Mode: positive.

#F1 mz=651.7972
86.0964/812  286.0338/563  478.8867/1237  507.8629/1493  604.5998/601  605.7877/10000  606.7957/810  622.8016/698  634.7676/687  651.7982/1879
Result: [M+H]+ of C15H12I3NO4. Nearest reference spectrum liothyronine, NC(Cc1cc(I)c(Oc2ccc(O)c(I)c2)c(I)c1)C(=O)O; the fit is partial, so an isomer is as likely. The spectrum does not separate it from 3,3',5'-triiodothyronine (NC(Cc1ccc(Oc2cc(I)c(O)c(I)c2)c(I)c1)C(=O)O).

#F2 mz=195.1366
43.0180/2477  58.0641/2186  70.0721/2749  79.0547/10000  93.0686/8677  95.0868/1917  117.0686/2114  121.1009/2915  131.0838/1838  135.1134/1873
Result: Ion formula C12H19O2+; adduct and structure open.
Peak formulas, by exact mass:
- 121.1009 C9H13+ loss of C3H6O2
- 117.0686 C9H9+ loss of C3H10O2
- 93.0686 C7H9+
- 79.0547 C6H7+
- 43.0180 C2H3O+

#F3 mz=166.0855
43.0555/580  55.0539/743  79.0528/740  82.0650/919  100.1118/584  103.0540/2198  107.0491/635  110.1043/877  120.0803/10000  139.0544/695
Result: Ion C9H12NO2+, likely [M+H]+ of C9H11NO2; structure open.
Ranked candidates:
- Phenylalanine, NC(Cc1ccccc1)C(=O)O as [M+H]+ 0.21
- Cinnamic acid, O=C(O)C=Cc1ccccc1 as [M+NH4]+ 0.04
- not listed 0.75
Peak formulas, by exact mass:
- 120.0803 C8H10N+ loss of CH2O2
- 107.0491 C7H7O+ loss of C2H5NO
- 103.0540 C8H7+ loss of CH5NO2
- 82.0650 C5H8N+ loss of C4H4O2
- 79.0528 C6H7+ loss of C3H5NO2
- 55.0539 C4H7+

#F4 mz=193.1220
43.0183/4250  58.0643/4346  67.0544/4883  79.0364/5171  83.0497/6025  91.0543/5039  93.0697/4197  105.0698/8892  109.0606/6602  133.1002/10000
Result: Ion formula C12H17O2+; adduct and structure open.
Ranked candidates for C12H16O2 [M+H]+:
- CC(=O)OC1CC2CC1C1CC=CC21 0.13
- not listed 0.87
Peak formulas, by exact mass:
- 133.1002 C10H13+ loss of C2H4O2
- 105.0698 C8H9+ loss of C4H8O2
- 93.0697 C7H9+
- 91.0543 C7H7+
- 83.0497 C5H7O+
- 67.0544 C5H7+
- 43.0183 C2H3O+

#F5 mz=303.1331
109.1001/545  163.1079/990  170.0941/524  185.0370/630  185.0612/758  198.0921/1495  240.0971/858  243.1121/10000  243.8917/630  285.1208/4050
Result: Best ion formula, uncertain: C16H19N2O4+.
Peak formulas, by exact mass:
- 285.1208 C16H17N2O3+ loss of H2O
- 243.1121 C14H15N2O2+ loss of C2H4O2
- 198.0921 C13H12NO+
- 109.1001 C8H13+

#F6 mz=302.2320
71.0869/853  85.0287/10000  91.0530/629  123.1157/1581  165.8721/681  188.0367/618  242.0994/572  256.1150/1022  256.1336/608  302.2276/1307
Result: Ion formula C16H32NO4+; adduct and structure open. Likely class: Fatty Acyls.
Peak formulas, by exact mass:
- 123.1157 C9H15+
- 91.0530 C7H7+
- 85.0287 C4H5O2+

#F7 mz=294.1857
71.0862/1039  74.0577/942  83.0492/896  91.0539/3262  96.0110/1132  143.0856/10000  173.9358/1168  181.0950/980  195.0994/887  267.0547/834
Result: Ion formula C20H24NO+; adduct and structure open.
Peak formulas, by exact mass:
- 143.0856 C11H11+
- 91.0539 C7H7+
- 83.0492 C5H7O+
- 71.0862 C5H11+

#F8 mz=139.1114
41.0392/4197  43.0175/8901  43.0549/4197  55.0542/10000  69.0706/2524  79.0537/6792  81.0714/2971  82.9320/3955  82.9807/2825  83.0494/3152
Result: Ion formula C9H15O+; adduct and structure open.
Ranked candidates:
- 9-Hydroxynonanoic acid, O=C(O)CCCCCCCCO as [M+H-2H2O]+ 0.10
- CC(C)C1C=CC(=O)CC1 as [M+H]+ 0.04
- not listed 0.86
Peak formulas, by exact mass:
- 83.0494 C5H7O+ loss of C4H8
- 79.0537 C6H7+ loss of C3H8O
- 69.0706 C5H9+ loss of C4H6O
- 55.0542 C4H7+ loss of C5H8O
- 43.0549 C3H7+ loss of C6H8O
- 43.0175 C2H3O+ loss of C7H12
- 41.0392 C3H5+ loss of C6H10O

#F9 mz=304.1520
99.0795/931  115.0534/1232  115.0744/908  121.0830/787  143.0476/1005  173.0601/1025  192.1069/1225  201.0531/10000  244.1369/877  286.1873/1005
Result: Not annotated.

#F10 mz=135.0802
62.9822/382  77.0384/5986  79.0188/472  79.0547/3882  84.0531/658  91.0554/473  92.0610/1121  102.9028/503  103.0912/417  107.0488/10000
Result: Ion formula C9H11O+; adduct and structure open.
Peak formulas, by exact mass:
- 107.0488 C7H7O+ loss of C2H4
- 79.0547 C6H7+ loss of C3H4O
- 79.0188 C5H3O+ loss of C4H8
- 77.0384 C6H5+ loss of C3H6O

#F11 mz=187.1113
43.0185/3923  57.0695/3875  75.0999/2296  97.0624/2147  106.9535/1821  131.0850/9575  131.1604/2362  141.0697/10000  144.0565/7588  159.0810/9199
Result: Best ion formula, uncertain: C13H15O+.
Peak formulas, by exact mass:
- 159.0810 C11H11O+ loss of C2H4
- 141.0697 C11H9+ loss of C2H6O
- 131.0850 C10H11+ loss of C3H4O
- 57.0695 C4H9+
- 43.0185 C2H3O+

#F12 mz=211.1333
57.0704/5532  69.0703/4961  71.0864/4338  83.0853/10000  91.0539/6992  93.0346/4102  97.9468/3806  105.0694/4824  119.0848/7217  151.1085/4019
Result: Ion formula C12H19O3+; adduct and structure open.
Peak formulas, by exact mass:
- 119.0848 C9H11+ loss of C3H8O3
- 105.0694 C8H9+
- 93.0346 C6H5O+
- 91.0539 C7H7+
- 83.0853 C6H11+
- 71.0864 C5H11+
- 69.0703 C5H9+
- 57.0704 C4H9+

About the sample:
Species: Homo sapiens
MS platform: 6545 Q-TOF LC/MS
Study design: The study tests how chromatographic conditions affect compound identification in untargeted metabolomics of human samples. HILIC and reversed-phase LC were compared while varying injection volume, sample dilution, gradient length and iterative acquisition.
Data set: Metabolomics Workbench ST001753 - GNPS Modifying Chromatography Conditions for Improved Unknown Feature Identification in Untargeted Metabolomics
